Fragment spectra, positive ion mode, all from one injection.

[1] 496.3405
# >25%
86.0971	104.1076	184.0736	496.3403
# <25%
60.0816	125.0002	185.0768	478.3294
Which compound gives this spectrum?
Peaks explained: 104.1076 C5H14NO+, 86.0971 C5H12N+. lysophosphatidylcholine; LPC 16:0; C24H50NO7P; [M+H]+. It comes off at 241 s.

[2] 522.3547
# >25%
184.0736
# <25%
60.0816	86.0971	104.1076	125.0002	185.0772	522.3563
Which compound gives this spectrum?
Fragment formulas: 104.1076 C5H14NO+, 86.0971 C5H12N+. lysophosphatidylcholine; LPC 18:1; C26H52NO7P; [M+H]+. It comes off at 242 s.

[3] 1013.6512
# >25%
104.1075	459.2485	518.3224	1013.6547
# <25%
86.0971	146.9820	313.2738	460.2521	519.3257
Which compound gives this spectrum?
The ion is C48H100N2NaO14P2+. Confidence 0.99. It comes off at 244 s.

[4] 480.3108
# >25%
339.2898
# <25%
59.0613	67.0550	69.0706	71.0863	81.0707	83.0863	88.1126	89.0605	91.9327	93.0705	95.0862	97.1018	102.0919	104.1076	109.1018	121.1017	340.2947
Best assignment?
Peaks explained: 339.2898 C21H39O3+, 97.1018 C7H13+, 95.0862 C7H11+, 83.0863 C6H11+, 81.0707 C6H9+, 69.0706 C5H9+. Fragments are those of a lysophosphatidylethanolamine. Mass fits LPE 18:1, C23H46NO7P, as [M+H]+. It comes off at 246 s.

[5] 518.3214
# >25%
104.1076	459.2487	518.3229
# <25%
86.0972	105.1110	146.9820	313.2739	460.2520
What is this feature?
[M+Na]+ of LPC 16:0, C24H50NO7P; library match, given at the level the spectrum supports. Belongs to lysophosphatidylcholine. May be an in-source fragment of scan 3. It comes off at 247 s.

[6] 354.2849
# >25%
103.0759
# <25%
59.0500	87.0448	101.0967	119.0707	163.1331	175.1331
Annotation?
Likely formula C17H36O6 ([M+NH4]+, ion C17H40NO6+). Likely class: Organooxygen compounds. Confidence 0.95. It comes off at 247 s.
Structure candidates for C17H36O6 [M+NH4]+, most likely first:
0.42 CCCCOCCOCCOCOCCOCCOCCCC
0.58 other

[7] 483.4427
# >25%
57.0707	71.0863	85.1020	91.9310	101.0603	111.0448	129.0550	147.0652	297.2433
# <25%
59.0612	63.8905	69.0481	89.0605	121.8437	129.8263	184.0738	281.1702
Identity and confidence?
Likely formula C30H58O4 ([M+H]+, ion C30H59O4+). Likely class: Fatty Acyls. Confidence 0.96. It comes off at 248 s.
Structure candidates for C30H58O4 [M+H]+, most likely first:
0.24 bis(10-methylundecyl) hexanedioate, CC(C)CCCCCCCCCOC(=O)CCCCC(=O)OCCCCCCCCCC(C)C
0.09 didodecyl hexanedioate, CCCCCCCCCCCCOC(=O)CCCCC(=O)OCCCCCCCCCCCC
0.05 bis(2-ethyldecyl) hexanedioate, CCCCCCCCC(CC)COC(=O)CCCCC(=O)OCC(CC)CCCCCCCC
0.04 bis(2-butyloctyl) hexanedioate, CCCCCCC(CCCC)COC(=O)CCCCC(=O)OCC(CCCC)CCCCCC
0.58 other

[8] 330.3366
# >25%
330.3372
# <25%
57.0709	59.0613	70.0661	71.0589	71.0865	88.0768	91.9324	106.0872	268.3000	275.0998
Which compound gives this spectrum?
Fragment formulas: 268.3000 C18H38N+, 88.0768 C4H10NO+, 71.0865 C5H11+, 57.0709 C4H9+. The ion is C20H44NO2+. Confidence 0.97. It comes off at 249 s.
Structure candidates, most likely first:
0.06 eicosanoate, CCCCCCCCCCCCCCCCCCCC(=O)O as [M+NH4]+
0.04 2-[hexadecyl(2-hydroxyethyl)amino]ethanol, CCCCCCCCCCCCCCCCN(CCO)CCO as [M+H]+
0.90 other

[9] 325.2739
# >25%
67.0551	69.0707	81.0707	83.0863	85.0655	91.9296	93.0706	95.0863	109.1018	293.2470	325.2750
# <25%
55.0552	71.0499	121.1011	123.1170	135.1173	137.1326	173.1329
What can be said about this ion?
The ion is C20H37O3+. Confidence 0.99. It comes off at 249 s.

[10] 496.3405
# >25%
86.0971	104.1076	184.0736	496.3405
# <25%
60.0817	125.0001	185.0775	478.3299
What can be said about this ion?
Assigned ions: 478.3299 C24H49NO6P+, 125.0001 C2H6O4P+, 104.1076 C5H14NO+, 86.0971 C5H12N+, 60.0817 C3H10N+. Level 3: LPC 16:0 | C24H50NO7P | [M+H]+. It comes off at 250 s.

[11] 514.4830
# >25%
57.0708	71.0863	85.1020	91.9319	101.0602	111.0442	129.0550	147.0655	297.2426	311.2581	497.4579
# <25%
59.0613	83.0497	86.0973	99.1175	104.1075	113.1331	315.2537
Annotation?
Fragment formulas: 85.1020 C6H13+, 71.0863 C5H11+, 57.0708 C4H9+. The ion is C31H64NO4+. Confidence 1.00. It comes off at 251 s.

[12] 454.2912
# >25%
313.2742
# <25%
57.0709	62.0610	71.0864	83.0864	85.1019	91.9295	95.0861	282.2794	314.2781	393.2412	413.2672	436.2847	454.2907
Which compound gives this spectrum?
Lipid: LPE 16:0 (C21H44NO7P, [M+H]+). The spectrum gives chain length, not branching or attachment site. It comes off at 252 s.

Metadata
Organism: Homo sapiens
Acquired on: Q-Exactive
Study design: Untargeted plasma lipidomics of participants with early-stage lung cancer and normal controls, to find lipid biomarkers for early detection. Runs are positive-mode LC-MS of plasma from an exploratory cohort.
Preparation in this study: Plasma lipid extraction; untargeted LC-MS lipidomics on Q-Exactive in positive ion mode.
Method: positive mode LC-MS, Q-Exactive
Clinical group: early-stage lung cancer
Material: plasma
Study: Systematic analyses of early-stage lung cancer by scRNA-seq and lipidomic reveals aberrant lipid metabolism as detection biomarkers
